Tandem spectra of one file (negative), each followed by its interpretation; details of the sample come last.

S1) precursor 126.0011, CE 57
56.9795:999[C2HS-] 57.9747:697[CNS-] 83.9902:64[C3H2NS-] 126.0009:143[precursor]
Result: Ion C5H4NOS-, likely [M-H]- of C5H5NOS; structure open. (p = 0.99). Elutes at 49 s.
Possible structures for C5H5NOS [M-H]- (probability): 2-sulfanyl-1H-pyridin-4-one, O=c1cc[nH]c(S)c1 (11%); 2-Acetylthiazole, CC(=O)c1nccs1 (4%); something else (85%)

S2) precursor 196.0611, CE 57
66.0340:269[C4H4N-] 80.9642:45 94.0289:999[C5H4NO-] 108.0448:41[C6H6NO-] 122.0599:140[C7H8NO-] 124.0396:57[C6H6NO2-] 150.0915:68 152.0712:80[C8H10NO2-] 166.0500:108[C8H8NO3-] 196.0607:83[precursor]
Result: Ion C9H10NO4-, likely [M-H]- of C9H11NO4; structure open. (p = 0.96). Elutes at 50 s.
Possible structures for C9H11NO4 [M-H]- (probability): alapyridaine, CC(C(=O)[O-])[n+]1cc(O)ccc1CO (6%); 2-[2-formyl-5-(hydroxymethyl)pyrrol-1-yl]propanoic acid, CC(C(=O)O)n1c(C=O)ccc1CO (in silico) (3%); CCn1cc(C(=O)O)c(=O)cc1CO (in silico) (3%); something else (88%)

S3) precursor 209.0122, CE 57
80.9643:999[HO3S-] 209.0123:226[precursor]
Result: Ion C6H9O6S-, likely [M-H]- of C6H10O6S; structure open. (p = 1.00). Elutes at 50 s.

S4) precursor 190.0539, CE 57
84.0447:250[C4H6NO-] 98.0603:195[C5H8NO-] 100.0395:41[C4H6NO2-] 112.0395:97[C5H6NO2-] 142.0502:874[C6H8NO3-] 148.0431:999[C5H10NO2S-] 190.0537:830[precursor]
Result: [M-H]- of N-acetyl-dl-methionine (C7H13NO3S); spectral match. CSCCC(N=C(C)O)C(=O)O. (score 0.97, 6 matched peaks). Elutes at 51 s.

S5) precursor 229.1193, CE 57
79.9567:73 88.0397:591[C3H6NO2-] 102.1157:67 104.9358:76 130.0868:123[C6H12NO2-] 140.0342:76[C6H6NO3-] 140.0715:112[C7H10NO2-] 140.9945:78 157.1338:504[C8H17N2O-] 183.2116:69 185.1303:76 229.1192:999[precursor]
Result: Ion C10H17N2O4-, likely [M-H]- of C10H18N2O4; structure open. (p = 0.97). Elutes at 52 s.
Possible structures for C10H18N2O4 [M-H]- (probability): 2-[(2-formamido-4-methylpentanoyl)amino]propanoic acid, CC(C)CC(NC=O)C(=O)NC(C)C(=O)O (30%); CCC(C)C(NC=O)C(=O)NC(C)C(=O)O (in silico) (8%); something else (62%)

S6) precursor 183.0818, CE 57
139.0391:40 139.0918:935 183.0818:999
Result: Unknown. Elutes at 52 s.

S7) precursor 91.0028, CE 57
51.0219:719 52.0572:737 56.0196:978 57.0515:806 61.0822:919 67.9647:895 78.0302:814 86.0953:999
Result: Unknown. Elutes at 53 s.

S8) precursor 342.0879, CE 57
104.9424:40 107.0354:67 134.0465:999 296.0826:60[C11H14N5O3S-] 298.0571:42[C10H12N5O4S-]
Result: Ion formula C12H16N5O5S-; adduct and structure open. (p = 1.00). Elutes at 53 s.

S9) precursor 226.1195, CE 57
70.0289:20[C3H4NO-] 82.0289:49[C4H4NO-] 96.0082:91[C4H2NO2-] 98.0239:134[C4H4NO2-] 110.0113:49 111.0192:95[C4H3N2O2-] 127.0872:30[C6H11N2O-] 129.1026:78[C6H13N2O-] 139.0868:58[C7H11N2O-] 140.0707:22[C7H10NO2-] 155.0814:18[C7H11N2O2-] 165.1029:115[C9H13N2O-] 166.0855:37[C9H12NO2-] 166.0993:27 167.0821:247[C8H11N2O2-] 181.0975:24[C9H13N2O2-] 182.0275:49 183.1137:139[C9H15N2O2-] 208.1088:188[C10H14N3O2-] 209.0925:40[C10H13N2O3-] 226.1195:999[precursor]
Result: Ion formula C10H16N3O3-; adduct and structure open. Class: Carboxylic acids and derivatives. (p = 0.99). Elutes at 53 s.

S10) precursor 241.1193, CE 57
59.0127:36[C2H3O2-] 71.0130:98[C3H3O2-] 82.0651:19[C5H8N-] 84.0083:17[C3H2NO2-] 101.0709:24[C4H9N2O-] 111.0197:64[C4H3N2O2-] 112.0269:23 112.0394:23[C5H6NO2-] 124.0270:90 129.1023:35[C6H13N2O-] 139.0869:24[C7H11N2O-] 140.0586:26 140.0711:42[C7H10NO2-] 153.1026:37[C8H13N2O-] 154.1233:30[C9H16NO-] 155.0819:31[C7H11N2O2-] 168.0902:22 169.0975:134[C8H13N2O2-] 181.0978:179[C9H13N2O2-] 197.1292:242[C10H17N2O2-] 223.1083:33[C11H15N2O3-] 241.1192:999[precursor]
Result: Ion formula C11H17N2O4-; adduct and structure open. (p = 1.00). Elutes at 54 s.

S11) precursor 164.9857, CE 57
79.9564:63 80.9643:999[HO3S-] 164.9857:278[precursor]
Result: Ion C4H5O5S-, likely [M-H]- of C4H6O5S; structure open. (p = 0.99). Elutes at 54 s.
Possible structures for C4H6O5S [M-H]- (probability): 5-oxooxolane-3-sulfonic acid, O=C1CC(S(=O)(=O)O)CO1 (20%); 5-oxooxolane-2-sulfonic acid, O=C1CCC(S(=O)(=O)O)O1 (10%); 2-oxooxolane-3-sulfonic acid, O=C1OCCC1S(=O)(=O)O (4%); something else (66%)

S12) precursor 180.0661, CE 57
95.0366:32 123.0316:196 137.0478:59 138.0553:328[C7H8NO2-] 165.0426:23 180.0661:999[precursor]
Result: Ion formula C9H10NO3-; adduct and structure open. (p = 1.00). Elutes at 54 s.

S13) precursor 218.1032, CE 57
71.0129:116[C3H3O2-] 71.0493:248[C4H7O-] 88.0395:999[C3H6NO2-] 99.0443:71[C5H7O2-] 146.0816:535[C6H12NO3-] 218.1033:503[precursor]
Result: Level 2: pantothenic acid | C9H17NO5 | [M-H]- | CC(C)(CO)C(O)C(=O)NCCC(=O)O. Elutes at 56 s.

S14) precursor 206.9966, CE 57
79.9565:150 80.9643:999[HO3S-] 206.9966:303[precursor]
Result: Ion C6H7O6S-, likely [M-H]- of C6H8O6S; structure open. (p = 0.99). Elutes at 56 s.
Possible structures for C6H8O6S [M-H]- (probability): hydroxy-[5-(hydroxymethyl)furan-2-yl]methanesulfonic acid, O=S(=O)(O)C(O)c1ccc(CO)o1 (31%); 2-(2,5-dioxooxolan-3-yl)ethanesulfonic acid, O=C1CC(CCS(=O)(=O)O)C(=O)O1 (5%); (4-methyl-2,5-dioxooxolan-3-yl)methanesulfonic acid, CC1C(=O)OC(=O)C1CS(=O)(=O)O (5%); 4.5-Dimethyl-3-hydroxy-2,5-dihydrofuran-2-one sulfate, CC1=C(OS(=O)(=O)O)C(=O)OC1C (3%); something else (56%)

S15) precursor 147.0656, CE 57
57.0336:93[C3H5O-] 71.0493:699[C4H7O-] 73.0287:44[C3H5O2-] 85.0286:510[C4H5O2-] 101.0236:186[C4H5O3-] 103.0391:171[C4H7O3-] 121.9504:40 131.8718:38 147.0656:999[precursor]
Result: Ion formula C6H11O4-; adduct and structure open. (p = 1.00). Elutes at 56 s.

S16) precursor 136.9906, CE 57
64.9693:75[HO2S-] 73.0283:46[C3H5O2-] 79.9565:999 136.9906:435[precursor]
Result: Ion C3H5O4S-, likely [M-H]- of C3H6O4S; structure open. (p = 0.99). Elutes at 57 s.
Possible structures for C3H6O4S [M-H]- (probability): 2-oxopropane-1-sulfonic acid, CC(=O)CS(=O)(=O)O (12%); oxiran-2-ylmethanesulfonic acid, O=S(=O)(O)CC1CO1 (4%); something else (84%)

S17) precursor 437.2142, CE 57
54.0042:227 65.0266:203 88.0395:405[C3H6NO2-] 130.0869:261[C6H12NO2-] 146.0821:213[C6H12NO3-] 207.8818:221 218.1031:999[C9H16NO5-]
Result: Ion formula C18H33N2O10-; adduct and structure open. (p = 1.00). Elutes at 58 s.

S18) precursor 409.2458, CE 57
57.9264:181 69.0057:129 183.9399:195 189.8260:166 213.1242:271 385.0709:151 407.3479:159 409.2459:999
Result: Unassigned. Elutes at 60 s.

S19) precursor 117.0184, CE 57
73.0286:999[C3H5O2-] 99.0079:95[C4H3O3-] 117.0187:203[precursor]
Result: Ion C4H5O4-, likely [M-H]- of C4H6O4; structure open. (p = 0.92). Elutes at 62 s.
Possible structures for C4H6O4 [M-H]- (probability): Succinic acid, O=C(O)CCC(=O)O (48%); 3-Methoxy-3-oxopropanoic acid, COC(=O)CC(=O)O (5%); something else (47%)

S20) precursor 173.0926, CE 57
130.0866:999[C6H12NO2-]
Result: Ion C7H13N2O3-, likely [M-H]- of C7H14N2O3; structure open. Class: Carboxylic acids and derivatives. (p = 0.99). Elutes at 63 s.
Possible structures for C7H14N2O3 [M-H]- (probability): CC(C)CC(NC(N)=O)C(=O)O (19%); 2-(carbamoylamino)-3-methylpentanoic acid, CCC(C)C(NC(N)=O)C(=O)O (15%); something else (66%)

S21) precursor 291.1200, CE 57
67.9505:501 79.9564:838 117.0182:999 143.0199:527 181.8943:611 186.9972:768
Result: No annotation. Elutes at 64 s.

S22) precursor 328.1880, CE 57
116.0709:251[C5H10NO2-] 129.1026:386[C6H13N2O-] 155.0822:49[C7H11N2O2-] 222.0204:19 227.1755:31[C12H23N2O2-] 310.1769:37[C15H24N3O4-] 328.1882:999[precursor]
Result: Ion formula C15H26N3O5-; adduct and structure open. (p = 0.94). Elutes at 65 s.

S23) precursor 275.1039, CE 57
71.0127:149[C3H3O2-] 79.9111:69 111.0187:100[C4H3N2O2-] 124.0270:259 129.1513:62 146.0596:69[C9H8NO-] 188.1072:117[C12H14NO-] 215.0814:139[C12H11N2O2-] 231.1132:170[C13H15N2O2-] 275.1038:999[precursor]
Result: Ion formula C14H15N2O4-; adduct and structure open. (p = 0.98). Elutes at 65 s.

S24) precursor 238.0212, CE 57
63.9437:566 78.9672:999[CH3S2-] 114.0552:103[C5H8NO2-] 146.0271:179[C5H8NO2S-]
Result: Ion C7H12NO4S2-, likely [M-H]- of C7H13NO4S2; structure open. Class: Carboxylic acids and derivatives. (p = 0.98). Elutes at 66 s.
Possible structures for C7H13NO4S2 [M-H]- (probability): CSSCC(NC(=O)C(C)O)C(=O)O (in silico) (8%); CSSCC(NC(C)C(=O)O)C(=O)O (in silico) (7%); something else (85%)

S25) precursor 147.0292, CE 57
57.0335:173[C3H5O-] 59.0128:96[C2H3O2-] 71.0493:352 73.0284:105[C3H5O2-] 85.0286:999[C4H5O2-] 101.0235:377[C4H5O3-] 101.0598:111 102.9479:156 103.0390:408[C4H7O3-] 123.9455:85
Result: Ion formula C5H7O5-; adduct and structure open. (p = 1.00). Elutes at 67 s.

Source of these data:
Acquired on: Thermo Q Exactive HF hybrid Orbitrap
This injection: run type: medium control; dose: 20 µM; medium: Brain Heart Infusion; material: bacterial growth medium; treatment: Trihexyphenidylhydrochloride; chromatography: HILIC; ACQUITY UPLC BEH Amide (150 x 2.1mm,1.7um)
Data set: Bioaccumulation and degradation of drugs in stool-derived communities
